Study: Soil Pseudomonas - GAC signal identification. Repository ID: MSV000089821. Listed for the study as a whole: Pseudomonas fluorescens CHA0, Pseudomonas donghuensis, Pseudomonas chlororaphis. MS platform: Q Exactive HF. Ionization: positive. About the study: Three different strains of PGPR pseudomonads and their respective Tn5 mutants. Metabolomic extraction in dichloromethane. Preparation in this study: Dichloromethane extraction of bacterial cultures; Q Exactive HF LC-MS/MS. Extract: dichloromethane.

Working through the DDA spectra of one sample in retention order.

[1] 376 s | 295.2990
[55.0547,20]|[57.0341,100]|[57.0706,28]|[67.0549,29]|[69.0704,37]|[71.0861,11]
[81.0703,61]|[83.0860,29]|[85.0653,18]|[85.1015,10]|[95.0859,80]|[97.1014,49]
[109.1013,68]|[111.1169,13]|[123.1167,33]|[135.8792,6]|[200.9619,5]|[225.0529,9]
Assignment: The ion is C20H39O+. Confidence 0.99.
Peak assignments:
  m/z 55.0547 C4H7+
  m/z 57.0341 C3H5O+
  m/z 57.0706 C4H9+
  m/z 67.0549 C5H7+
  m/z 69.0704 C5H9+
  m/z 71.0861 C5H11+
  m/z 81.0703 C6H9+
  m/z 83.0860 C6H11+
  m/z 85.0653 C5H9O+
  m/z 85.1015 C6H13+
  m/z 95.0859 C7H11+
  m/z 97.1014 C7H13+
  m/z 109.1013 C8H13+
  m/z 111.1169 C8H15+
  m/z 123.1167 C9H15+

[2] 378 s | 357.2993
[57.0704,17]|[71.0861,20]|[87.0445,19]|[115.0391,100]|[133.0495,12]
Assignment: Ion C21H41O4+, likely [M+H]+ of C21H40O4; structure open. Class: Fatty Acyls. Confidence 0.99.
Chance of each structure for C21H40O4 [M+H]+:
  bis(2-ethylhexyl) pentanedioate, CCCCC(CC)COC(=O)CCCC(=O)OCC(CC)CCCC: 0.14
  bis(2-ethylhexyl) 2-methylbutanedioate, CCCCC(CC)COC(=O)CC(C)C(=O)OCC(CC)CCCC: 0.03
  something else: 0.83
Peak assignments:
  m/z 57.0704 C4H9+
  m/z 71.0861 C5H11+
  m/z 87.0445 C4H7O2+
  m/z 115.0391 C5H7O3+
  m/z 133.0495 C5H9O4+

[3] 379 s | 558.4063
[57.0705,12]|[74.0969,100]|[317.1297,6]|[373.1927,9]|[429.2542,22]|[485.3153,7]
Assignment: Unassigned.

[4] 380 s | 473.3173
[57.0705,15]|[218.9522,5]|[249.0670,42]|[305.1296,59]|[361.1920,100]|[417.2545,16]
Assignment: Ion C29H46O3P+, likely [M+H]+ of C29H45O3P; structure open. Class: Benzene and substituted derivatives. Confidence 0.91.
Chance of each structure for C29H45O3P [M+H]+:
  CC(C)(C)c1ccc(OP(C)(=O)Oc2ccc(C(C)(C)C)cc2C(C)(C)C)c(C(C)(C)C)c1: 0.25
  bis(2,4-ditert-butylphenyl) methyl phosphite, COP(Oc1ccc(C(C)(C)C)cc1C(C)(C)C)Oc1ccc(C(C)(C)C)cc1C(C)(C)C: 0.14
  Cc1cc(C(C)(C)C)c(OP(O)Oc2ccc(C(C)(C)C)cc2C(C)(C)C)c(C(C)(C)C)c1: 0.11
  something else: 0.50
Peak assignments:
  m/z 57.0705 C4H9+
  m/z 249.0670 C13H14O3P+
  m/z 305.1296 C17H22O3P+
  m/z 361.1920 C21H30O3P+
  m/z 417.2545 C25H38O3P+ (C4H8 lost)

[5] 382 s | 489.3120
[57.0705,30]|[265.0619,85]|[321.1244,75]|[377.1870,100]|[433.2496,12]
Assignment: Ion C29H46O4P+, likely [M+H]+ of C29H45O4P; structure open. Class: Organic phosphoric acids and derivatives. Confidence 0.94.
Chance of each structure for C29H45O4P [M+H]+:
  bis(2,4-ditert-butylphenyl) methyl phosphate, COP(=O)(Oc1ccc(C(C)(C)C)cc1C(C)(C)C)Oc1ccc(C(C)(C)C)cc1C(C)(C)C: 0.30
  Cc1cc(C(C)(C)C)c(OP(=O)(O)Oc2ccc(C(C)(C)C)cc2C(C)(C)C)c(C(C)(C)C)c1 (in silico): 0.08
  something else: 0.62
Peak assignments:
  m/z 57.0705 C4H9+
  m/z 265.0619 C13H14O4P+
  m/z 321.1244 C17H22O4P+
  m/z 377.1870 C21H30O4P+
  m/z 433.2496 C25H38O4P+ (C4H8 lost)

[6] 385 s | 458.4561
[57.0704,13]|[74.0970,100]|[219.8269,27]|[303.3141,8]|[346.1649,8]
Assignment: The ion is C28H60NO3+. Class: Fatty Acyls. Confidence 0.91.
Peak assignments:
  m/z 57.0704 C4H9+

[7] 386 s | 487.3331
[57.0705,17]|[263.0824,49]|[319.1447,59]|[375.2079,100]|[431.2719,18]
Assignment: Ion C30H48O3P+, likely [M+H]+ of C30H47O3P; structure open. Class: Benzene and substituted derivatives. Confidence 0.97.
Chance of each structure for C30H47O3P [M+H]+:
  CCP(=O)(Oc1ccc(C(C)(C)C)cc1C(C)(C)C)Oc1ccc(C(C)(C)C)cc1C(C)(C)C (in silico): 0.08
  bis(2,4-ditert-butyl-6-methylphenyl) hydrogen phosphite, Cc1cc(C(C)(C)C)cc(C(C)(C)C)c1OP(O)Oc1c(C)cc(C(C)(C)C)cc1C(C)(C)C: 0.06
  bis(2,4-ditert-butylphenyl) ethyl phosphite, CCOP(Oc1ccc(C(C)(C)C)cc1C(C)(C)C)Oc1ccc(C(C)(C)C)cc1C(C)(C)C: 0.04
  bis(2,6-ditert-butyl-4-methylphenyl) hydrogen phosphite, Cc1cc(C(C)(C)C)c(OP(O)Oc2c(C(C)(C)C)cc(C)cc2C(C)(C)C)c(C(C)(C)C)c1: 0.04
  something else: 0.78
Peak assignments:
  m/z 57.0705 C4H9+
  m/z 375.2079 C22H32O3P+
  m/z 431.2719 C26H40O3P+ (C4H8 lost)

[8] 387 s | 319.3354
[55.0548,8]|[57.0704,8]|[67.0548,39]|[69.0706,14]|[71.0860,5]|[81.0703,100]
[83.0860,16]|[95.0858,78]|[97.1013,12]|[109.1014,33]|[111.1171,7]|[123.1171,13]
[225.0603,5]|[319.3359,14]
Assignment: The ion is C23H43+. Confidence 0.99.
Peak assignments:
  m/z 55.0548 C4H7+
  m/z 57.0704 C4H9+
  m/z 67.0548 C5H7+
  m/z 69.0706 C5H9+
  m/z 71.0860 C5H11+
  m/z 81.0703 C6H9+
  m/z 83.0860 C6H11+
  m/z 95.0858 C7H11+
  m/z 97.1013 C7H13+
  m/z 109.1014 C8H13+
  m/z 111.1171 C8H15+
  m/z 123.1171 C9H15+
  m/z 319.3359 C23H43+ (precursor)

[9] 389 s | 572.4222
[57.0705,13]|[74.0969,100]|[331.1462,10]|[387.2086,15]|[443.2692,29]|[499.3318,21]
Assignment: No confident match or formula.

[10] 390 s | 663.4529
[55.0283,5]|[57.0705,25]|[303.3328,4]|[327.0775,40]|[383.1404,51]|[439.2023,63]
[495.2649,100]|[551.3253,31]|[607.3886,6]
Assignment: Unassigned.

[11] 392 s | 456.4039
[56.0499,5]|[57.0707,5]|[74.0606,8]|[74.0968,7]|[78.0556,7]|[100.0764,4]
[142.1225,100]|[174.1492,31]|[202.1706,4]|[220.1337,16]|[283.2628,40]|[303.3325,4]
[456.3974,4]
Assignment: Tentative composition C27H54NO4+. Confidence 0.62.
Peak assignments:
  m/z 56.0499 C3H6N+
  m/z 57.0707 C4H9+
  m/z 74.0606 C3H8NO+
  m/z 74.0968 C4H12N+
  m/z 78.0556 C2H8NO2+
  m/z 100.0764 C5H10NO+
  m/z 142.1225 C8H16NO+
  m/z 174.1492 C9H20NO2+
  m/z 283.2628 C18H35O2+

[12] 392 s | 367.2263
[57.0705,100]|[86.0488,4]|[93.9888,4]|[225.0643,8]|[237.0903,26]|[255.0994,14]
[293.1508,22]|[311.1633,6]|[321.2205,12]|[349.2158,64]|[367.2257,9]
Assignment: The ion is C24H31O3+. Confidence 0.99.
Peak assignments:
  m/z 57.0705 C4H9+
  m/z 237.0903 C16H13O2+
  m/z 349.2158 C24H29O2+ (H2O lost)
  m/z 367.2257 C24H31O3+ (precursor)

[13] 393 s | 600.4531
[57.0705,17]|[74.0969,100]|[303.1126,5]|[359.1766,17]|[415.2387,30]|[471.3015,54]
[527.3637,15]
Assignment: Unassigned.

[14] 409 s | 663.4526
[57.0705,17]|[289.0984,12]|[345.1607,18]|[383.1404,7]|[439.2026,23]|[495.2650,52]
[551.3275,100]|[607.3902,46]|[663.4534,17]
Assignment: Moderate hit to Tris(2,4-di-tert-butylphenyl)phosphate, CC(C)(C)c1ccc(OP(=O)(Oc2ccc(C(C)(C)C)cc2C(C)(C)C)Oc2ccc(C(C)(C)C)cc2C(C)(C)C)c(C(C)(C)C)c1; C42H63O4P as [M+H]+. The formula is firmer than the structure.
Peak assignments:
  m/z 383.1404 C22H24O4P+
  m/z 439.2026 C26H32O4P+
  m/z 495.2650 C30H40O4P+
  m/z 551.3275 C34H48O4P+
  m/z 607.3902 C38H56O4P+ (C4H8 lost)
  m/z 663.4534 C42H64O4P+ (precursor)

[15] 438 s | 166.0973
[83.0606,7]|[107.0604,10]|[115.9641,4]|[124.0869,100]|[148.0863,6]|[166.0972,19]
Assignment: Ion C8H12N3O+, likely [M+H]+ of C8H11N3O; structure open. Confidence 0.92.
Peak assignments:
  m/z 83.0606 C4H7N2+ (C4H5NO lost)
  m/z 107.0604 C6H7N2+ (C2H5NO lost)
  m/z 124.0869 C6H10N3+ (C2H2O lost)
  m/z 148.0863 C8H10N3+ (H2O lost)
  m/z 166.0972 C8H12N3O+ (precursor)

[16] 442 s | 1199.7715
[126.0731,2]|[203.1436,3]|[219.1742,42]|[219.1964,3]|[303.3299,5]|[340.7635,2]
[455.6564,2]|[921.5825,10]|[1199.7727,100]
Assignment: Best structure, with high confidence: Antioxidant 1010, CC(C)(C)c1cc(CCC(=O)OCC(COC(=O)CCc2cc(C(C)(C)C)c(O)c(C(C)(C)C)c2)(COC(=O)CCc2cc(C(C)(C)C)c(O)c(C(C)(C)C)c2)COC(=O)CCc2cc(C(C)(C)C)c(O)c(C(C)(C)C)c2)cc(C(C)(C)C)c1O (C73H108O12, [M+Na]+). Confidence 0.91.
Chance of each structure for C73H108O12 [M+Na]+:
  Antioxidant 1010, CC(C)(C)c1cc(CCC(=O)OCC(COC(=O)CCc2cc(C(C)(C)C)c(O)c(C(C)(C)C)c2)(COC(=O)CCc2cc(C(C)(C)C)c(O)c(C(C)(C)C)c2)COC(=O)CCc2cc(C(C)(C)C)c(O)c(C(C)(C)C)c2)cc(C(C)(C)C)c1O: 0.91
  something else: 0.09
Peak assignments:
  m/z 203.1436 C14H19O+
  m/z 219.1742 C15H23O+ (*Cc1cc(C(C)(C)C)c(O)c(C(C)(C)C)c1)
  m/z 219.1964 C12H27O3+
  m/z 1199.7727 C73H108NaO12+ (precursor)

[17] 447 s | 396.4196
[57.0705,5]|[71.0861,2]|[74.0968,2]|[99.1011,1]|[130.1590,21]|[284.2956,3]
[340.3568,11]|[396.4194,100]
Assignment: Ion C26H54NO+, likely [M+H]+ of C26H53NO; structure open. Class: Fatty Acyls. Confidence 0.98.
Chance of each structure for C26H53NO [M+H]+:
  N,N-dibutyloctadecanamide, CCCCCCCCCCCCCCCCCC(=O)N(CCCC)CCCC: 0.35
  N,N-bis(2-methylpropyl)octadecanamide, CCCCCCCCCCCCCCCCCC(=O)N(CC(C)C)CC(C)C: 0.07
  something else: 0.58
Peak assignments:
  m/z 57.0705 C4H9+
  m/z 71.0861 C5H11+
  m/z 74.0968 C4H12N+
  m/z 130.1590 C8H20N+
  m/z 284.2956 C18H38NO+
  m/z 340.3568 C22H46NO+ (C4H8 lost)
  m/z 396.4194 C26H54NO+ (precursor)

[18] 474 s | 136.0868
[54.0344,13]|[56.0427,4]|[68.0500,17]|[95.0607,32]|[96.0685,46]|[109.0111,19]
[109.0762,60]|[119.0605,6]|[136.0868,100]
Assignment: The ion is C7H10N3+. Confidence 1.00.
Peak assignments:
  m/z 54.0344 C3H4N+ (C4H6N2 lost)
  m/z 68.0500 C4H6N+ (C3H4N2 lost)
  m/z 95.0607 C5H7N2+ (C2H3N lost)
  m/z 109.0762 C6H9N2+ (HCN lost)
  m/z 119.0605 C7H7N2+ (NH3 lost)
  m/z 136.0868 C7H10N3+ (precursor)

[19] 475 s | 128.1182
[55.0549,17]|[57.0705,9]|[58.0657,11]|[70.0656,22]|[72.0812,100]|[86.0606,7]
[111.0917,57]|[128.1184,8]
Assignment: Ion C6H14N3+, likely [M+H]+ of C6H13N3; structure open. Confidence 0.93.
Peak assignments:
  m/z 55.0549 C4H7+ (C2H7N3 lost)
  m/z 57.0705 C4H9+ (C2H5N3 lost)
  m/z 58.0657 C3H8N+ (C3H6N2 lost)
  m/z 70.0656 C4H8N+ (C2H6N2 lost)
  m/z 72.0812 C4H10N+ (C2H4N2 lost)
  m/z 111.0917 C6H11N2+ (NH3 lost)
  m/z 128.1184 C6H14N3+ (precursor)
